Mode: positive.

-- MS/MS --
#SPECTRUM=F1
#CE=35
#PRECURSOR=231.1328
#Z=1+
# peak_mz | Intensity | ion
116.0706 | 100 | C5H10NO2+
112.9999 | 2 | 
70.0656 | 16 | C4H8N+
ID: Composition C10H19N2O4+; not identified further. Likely class: Carboxylic acids and derivatives. Eluted at 363 s.

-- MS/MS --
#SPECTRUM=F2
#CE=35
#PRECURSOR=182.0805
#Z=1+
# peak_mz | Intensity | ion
182.0800 | 2 | C9H12NO3+ (precursor)
165.0542 | 38 | C9H9O3+ (NH3 lost)
147.0437 | 19 | C9H7O2+ (H2O + NH3 lost)
136.0754 | 100 | C8H10NO+ (CH2O2 lost)
123.0439 | 38 | C7H7O2+ (C2H5NO lost)
119.0491 | 21 | C8H7O+ (CH5NO2 lost)
95.0495 | 2 | C6H7O+ (C3H5NO2 lost)
91.0545 | 5 | C7H7+ (C2H5NO3 lost)
ID: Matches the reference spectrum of Tyrosine. Formula C9H11NO3, ion [M+H]+, structure NC(Cc1ccc(O)cc1)C(=O)O. Compound class: Carboxylic acids and derivatives. Eluted at 369 s.

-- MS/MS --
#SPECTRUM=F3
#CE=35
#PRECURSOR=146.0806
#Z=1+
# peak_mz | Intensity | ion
146.0808 | 85 | C6H12NO3+ (precursor)
128.0702 | 5 | C6H10NO2+ (H2O lost)
105.0006 | 2 | 
100.0758 | 100 | C5H10NO+ (CH2O2 lost)
100.0217 | 8 | 
87.0444 | 33 | C4H7O2+ (C2H5NO lost)
60.0814 | 10 | C3H10N+ (C3H2O3 lost)
ID: C6H12NO3+; most likely C6H11NO3 as [M+H]+. No structure assigned. Likely class: Carboxylic acids and derivatives. Eluted at 369 s.
Possible structures for C6H11NO3 [M+H]+ (probability): CN1CC(O)CC1C(=O)O (11%); O=C(O)C1CCC(O)CN1 (3%); none of these (86%)

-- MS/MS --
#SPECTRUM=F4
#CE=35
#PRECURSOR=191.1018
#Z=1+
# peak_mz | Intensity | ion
191.1019 | 7 | C7H15N2O4+ (precursor)
173.0915 | 4 | C7H13N2O3+ (H2O lost)
145.0966 | 7 | C6H13N2O2+ (CH2O2 lost)
116.0705 | 100 | C5H10NO2+ (C2H5NO2 lost)
102.0550 | 33 | C4H8NO2+ (C3H7NO2 lost)
90.0552 | 3 | 
88.0760 | 3 | 
70.0656 | 2 | 
56.0501 | 2 | 
ID: C7H15N2O4+; most likely C7H14N2O4 as [M+H]+. No structure assigned. Likely class: Carboxylic acids and derivatives. Eluted at 372 s.
Possible structures for C7H14N2O4 [M+H]+ (probability): 2-[2-[carboxymethyl(methyl)amino]ethylamino]acetic acid, CN(CCNCC(=O)O)CC(=O)O (in silico) (11%); CC(NCCNCC(=O)O)C(=O)O (in silico) (6%); none of these (83%)

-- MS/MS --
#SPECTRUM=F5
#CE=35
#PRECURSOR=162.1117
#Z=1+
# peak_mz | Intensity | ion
162.1120 | 100 | C7H16NO3+ (precursor)
103.0391 | 19 | C4H7O3+ (C3H9N lost)
102.0915 | 5 | C5H12NO+ (C2H4O2 lost)
85.0287 | 3 | C4H5O2+ (C3H11NO lost)
60.0814 | 8 | C3H10N+
ID: Composition C7H16NO3+; not identified further. Eluted at 378 s.

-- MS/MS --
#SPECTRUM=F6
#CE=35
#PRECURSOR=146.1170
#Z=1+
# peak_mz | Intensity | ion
146.1172 | 100 | C7H16NO2+ (precursor)
128.0705 | 2 | 
100.0759 | 19 | C5H10NO+ (C2H6O lost)
100.0219 | 3 | 
87.0444 | 42 | C4H7O2+ (C3H9N lost)
87.0228 | 1 | 
60.0814 | 15 | C3H10N+ (C4H6O2 lost)
ID: Composition C7H16NO2+; not identified further. Eluted at 379 s.
Possible structures for C7H16NO2 [M]+ (probability): Acetylcholine, CC(=O)OCC[N+](C)(C)C (42%); Deoxycarnitine, C[N+](C)(C)CCCC(=O)O (13%); none of these (45%)

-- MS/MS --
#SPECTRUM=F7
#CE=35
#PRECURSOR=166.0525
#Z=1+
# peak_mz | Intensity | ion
166.0527 | 18 | C5H12NO3S+ (precursor)
149.0264 | 28 | C5H9O3S+ (NH3 lost)
124.0478 | 2 | 
120.0809 | 4 | 
102.0551 | 29 | C4H8NO2+ (*CCC(N)C(=O)O)
75.0268 | 19 | 
74.0604 | 3 | C3H8NO+ (C2H4O2S lost)
74.0242 | 100 | C2H4NO2+ (C3H8OS lost)
56.0502 | 10 | C3H6N+
ID: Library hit: Methionine sulfoxide; C5H11NO3S; [M+H]+; CS(=O)CCC(N)C(=O)O. Compound class: Carboxylic acids and derivatives. Eluted at 382 s.

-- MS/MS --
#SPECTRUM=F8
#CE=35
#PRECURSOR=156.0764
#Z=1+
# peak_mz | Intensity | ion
156.0764 | 25 | C6H10N3O2+ (precursor)
110.0714 | 100 | C5H8N3+ histidine immonium
95.0607 | 6 | C5H7N2+ (CH3NO2 lost)
83.0607 | 3 | 
ID: C6H9N3O2, seen as [M+H]+; assigned to histidine, NC(Cc1c[nH]cn1)C(=O)O. Likely class: Carboxylic acids and derivatives. Eluted at 385 s.
Possible structures for C6H9N3O2 [M+H]+ (probability): histidine, NC(Cc1c[nH]cn1)C(=O)O (95%); none of these (5%)

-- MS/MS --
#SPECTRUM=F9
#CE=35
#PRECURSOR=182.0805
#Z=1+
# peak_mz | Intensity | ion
182.0810 | 2 | C9H12NO3+ (precursor)
165.0542 | 35 | C9H9O3+ (NH3 lost)
147.0436 | 18 | C9H7O2+ (H2O + NH3 lost)
136.0753 | 100 | C8H10NO+ (CH2O2 lost)
123.0439 | 38 | C7H7O2+ (C2H5NO lost)
119.0491 | 21 | C8H7O+ (CH5NO2 lost)
91.0546 | 5 | C7H7+ (C2H5NO3 lost)
ID: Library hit: Tyrosine; C9H11NO3; [M+H]+; NC(Cc1ccc(O)cc1)C(=O)O. Compound class: Organic acids and derivatives > Carboxylic acids and derivatives. Eluted at 391 s.

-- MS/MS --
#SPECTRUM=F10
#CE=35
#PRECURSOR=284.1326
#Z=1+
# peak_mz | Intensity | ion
284.1324 | 16 | C10H22NO8+ (precursor)
266.1227 | 42 | C10H20NO7+ (H2O lost)
248.1122 | 100 | C10H18NO6+ (2 H2O lost)
230.1017 | 35 | C10H16NO5+ (3 H2O lost)
218.1017 | 17 | C9H16NO5+ (CH6O3 lost)
212.0911 | 12 | C10H14NO4+ (H8O4 lost)
200.0921 | 9 | C9H14NO4+ (CH8O4 lost)
188.0914 | 29 | C8H14NO4+ (C2H8O4 lost)
186.0765 | 4 | C8H12NO4+ (C2H10O4 lost)
182.0804 | 9 | C9H12NO3+
180.0863 | 3 | 
170.0807 | 16 | C8H12NO3+
158.0814 | 7 | C7H12NO3+
156.0653 | 8 | C7H10NO3+
152.0707 | 3 | 
146.0808 | 77 | C6H12NO3+
144.0662 | 4 | C6H10NO3+
134.0811 | 12 | C5H12NO3+
128.0703 | 16 | C6H10NO2+
127.0389 | 4 | C6H7O3+
126.0549 | 4 | C6H8NO2+
122.0810 | 19 | C4H12NO3+
104.0707 | 39 | C4H10NO2+
99.0446 | 4 | C5H7O2+
98.0604 | 6 | C5H8NO+
97.0285 | 10 | C5H5O2+
82.0654 | 3 | 
58.0658 | 3 | 
ID: [M+H]+ of C10H21NO8; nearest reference O=CC(NCC(O)C(O)CO)C(O)C(O)C(O)CO, or a close isomer. Eluted at 392 s.

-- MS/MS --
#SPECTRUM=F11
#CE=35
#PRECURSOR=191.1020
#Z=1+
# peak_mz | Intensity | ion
191.1020 | 20 | C7H15N2O4+ (precursor)
173.0917 | 10 | C7H13N2O3+ (H2O lost)
160.0599 | 9 | C6H10NO4+ (CH5N lost)
145.0967 | 10 | C6H13N2O2+ (CH2O2 lost)
132.0652 | 5 | C5H10NO3+ (C2H5NO lost)
117.0740 | 2 | 
116.0706 | 100 | C5H10NO2+ (C2H5NO2 lost)
116.0366 | 2 | 
102.0550 | 38 | C4H8NO2+ (C3H7NO2 lost)
90.0552 | 3 | 
88.0761 | 3 | 
70.0657 | 3 | 
59.0498 | 5 | C3H7O+
58.0658 | 21 | C3H8N+
56.0502 | 3 | 
ID: C7H15N2O4+; most likely C7H14N2O4 as [M+H]+. No structure assigned. Likely class: Carboxylic acids and derivatives. Eluted at 395 s.
Possible structures for C7H14N2O4 [M+H]+ (probability): 2-[2-[carboxymethyl(methyl)amino]ethylamino]acetic acid, CN(CCNCC(=O)O)CC(=O)O (in silico) (11%); CC(NCCNCC(=O)O)C(=O)O (in silico) (6%); none of these (83%)

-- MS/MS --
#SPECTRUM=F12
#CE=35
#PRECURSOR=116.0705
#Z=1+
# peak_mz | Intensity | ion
116.0705 | 51 | C5H10NO2+ (precursor)
70.0656 | 100 | C4H8N+ (CH2O2 lost)
ID: Composition C5H10NO2+; not identified further. Likely class: Carboxylic acids and derivatives. Eluted at 398 s.
Possible structures for C5H9NO2 [M+H]+ (probability): Proline, O=C(O)C1CCCN1 (16%); none of these (84%)

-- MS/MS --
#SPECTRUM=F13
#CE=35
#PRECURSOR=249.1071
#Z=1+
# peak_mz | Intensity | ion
249.1071 | 3 | C9H17N2O6+ (precursor)
160.0599 | 24 | C6H10NO4+ (C3H7NO2 lost)
132.0652 | 14 | C5H10NO3+
116.0705 | 100 | C5H10NO2+
114.0547 | 2 | 
88.0761 | 2 | 
80.9483 | 3 | 
70.0656 | 3 | 
ID: C9H17N2O6+; most likely C9H16N2O6 as [M+H]+. No structure assigned. Likely class: Carboxylic acids and derivatives. Eluted at 398 s.
Possible structures for C9H16N2O6 [M+H]+ (probability): 2-[2-[bis(carboxymethyl)amino]ethyl-methylamino]acetic acid, CN(CCN(CC(=O)O)CC(=O)O)CC(=O)O (49%); CC(NCCN(CC(=O)O)CC(=O)O)C(=O)O (in silico) (6%); none of these (45%)

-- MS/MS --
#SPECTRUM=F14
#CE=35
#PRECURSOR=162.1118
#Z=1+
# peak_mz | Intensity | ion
162.1120 | 100 | C7H16NO3+ (precursor)
144.0649 | 1 | 
116.0703 | 1 | 
116.0162 | 1 | 
103.0391 | 17 | C4H7O3+ (C3H9N lost)
102.0914 | 4 | C5H12NO+ (C2H4O2 lost)
97.0289 | 1 | 
88.0217 | 1 | 
85.0289 | 3 | C4H5O2+ (C3H11NO lost)
60.0814 | 7 | C3H10N+
58.0656 | 1 | 
ID: Composition C7H16NO3+; not identified further. Eluted at 401 s.

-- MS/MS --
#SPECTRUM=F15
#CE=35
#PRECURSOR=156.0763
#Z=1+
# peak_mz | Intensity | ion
156.0763 | 23 | C6H10N3O2+ (precursor)
110.0713 | 100 | C5H8N3+ histidine immonium
95.0604 | 5 | C5H7N2+ (CH3NO2 lost)
83.0607 | 3 | 
ID: C6H9N3O2, seen as [M+H]+; assigned to histidine, NC(Cc1c[nH]cn1)C(=O)O. Likely class: Carboxylic acids and derivatives. Eluted at 407 s.
Possible structures for C6H9N3O2 [M+H]+ (probability): histidine, NC(Cc1c[nH]cn1)C(=O)O (91%); none of these (9%)

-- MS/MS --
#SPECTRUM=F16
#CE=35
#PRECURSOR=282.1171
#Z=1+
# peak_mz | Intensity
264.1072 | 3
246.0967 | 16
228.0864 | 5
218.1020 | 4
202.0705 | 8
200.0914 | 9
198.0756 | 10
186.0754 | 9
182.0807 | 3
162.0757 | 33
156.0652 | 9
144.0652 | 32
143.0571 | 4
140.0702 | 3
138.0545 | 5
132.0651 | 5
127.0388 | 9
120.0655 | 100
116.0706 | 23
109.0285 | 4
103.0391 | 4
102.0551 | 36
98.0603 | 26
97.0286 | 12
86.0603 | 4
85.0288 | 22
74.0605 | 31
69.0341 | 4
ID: Unassigned. Eluted at 407 s.

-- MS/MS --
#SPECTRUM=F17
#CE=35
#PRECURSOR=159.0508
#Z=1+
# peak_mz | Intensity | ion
159.0518 | 3 | C4H7N4O3+ (precursor)
138.8505 | 2 | 
131.0810 | 3 | 
116.0454 | 58 | C3H6N3O2+ (HNCO lost)
114.0556 | 5 | 
114.0308 | 4 | 
99.0191 | 97 | C3H3N2O2+ (CH4N2O lost)
98.9948 | 3 | 
88.0508 | 13 | 
73.0401 | 40 | C2H5N2O+ (C2H2N2O2 lost)
72.0746 | 2 | 
72.0452 | 7 | C3H6NO+ (CHN3O2 lost)
61.0402 | 100 | 
58.0660 | 3 | 
ID: Allantoin, C4H6N4O3, [M+H]+, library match (level 2). SMILES NC(=O)NC1NC(=O)NC1=O Ambiguous: allantonin (NC(=O)Nc1[nH]c(=O)[nH]c1O) fits too. Compound class: Organoheterocyclic compounds / Azoles. Eluted at 410 s.

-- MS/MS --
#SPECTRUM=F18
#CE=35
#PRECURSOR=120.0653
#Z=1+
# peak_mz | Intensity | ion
120.0655 | 12 | C4H10NO3+ (precursor)
102.0551 | 32 | C4H8NO2+ (H2O lost)
84.0447 | 7 | C4H6NO+ (2 H2O lost)
74.0605 | 100 | C3H8NO+ (CH2O2 lost)
56.0501 | 17 | C3H6N+ (CH2O2 + H2O lost)
ID: C4H10NO3+; most likely C4H9NO3 as [M+H]+. No structure assigned. Likely class: Carboxylic acids and derivatives. Eluted at 426 s.
Possible structures for C4H9NO3 [M+H]+ (probability): threonine, CC(O)C(N)C(=O)O (16%); none of these (84%)

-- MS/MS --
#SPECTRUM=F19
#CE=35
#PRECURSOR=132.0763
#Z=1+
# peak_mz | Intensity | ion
132.0765 | 93 | C4H10N3O2+ (precursor)
115.0501 | 2 | C4H7N2O2+ (NH3 lost)
114.0662 | 3 | C4H8N3O+ (H2O lost)
90.0552 | 100 | C3H8NO2+ (CH2N2 lost)
90.0319 | 2 | 
87.0556 | 3 | C3H7N2O+ (CH3NO lost)
86.0604 | 31 | 
68.0500 | 6 | 
ID: [M+H]+, C4H9N3O2, CN(CC(=O)O)C(=N)N, Creatine [level 2] A positional isomer or stereoisomer could give the same spectrum. (Organic acids and derivatives > Carboxylic acids and derivatives). Eluted at 429 s.

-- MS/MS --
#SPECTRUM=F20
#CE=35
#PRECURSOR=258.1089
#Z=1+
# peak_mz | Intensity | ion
258.1093 | 6 | C8H21NO6P+ (precursor)
184.0728 | 15 | C5H15NO4P+ (C3H6O2 lost)
124.9996 | 13 | C2H6O4P+
104.1071 | 100 | C5H14NO+
86.0967 | 7 | C5H12N+
ID: C8H20NO6P, seen as [M+H]+. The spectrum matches Glycero-3-phosphocholine, C[N+](C)(C)CCOP(=O)([O-])OCC(O)CO (MSI level 2). (Glycerophospholipids). Eluted at 429 s.

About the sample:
Organism or sample type: Mus musculus
Mass spectrometer: Thermo Q Exactive Orbitrap
This injection: health: normal pregnancy (euglycemic); treatment: 13C-glucose infusion of dam for 3 hours; material: maternal serum; genotype: wild type dam; time: embryonic day 10; chromatography: HILIC; SeQuant ZIC-HILIC (150 x 2.1mm,5um)
Study: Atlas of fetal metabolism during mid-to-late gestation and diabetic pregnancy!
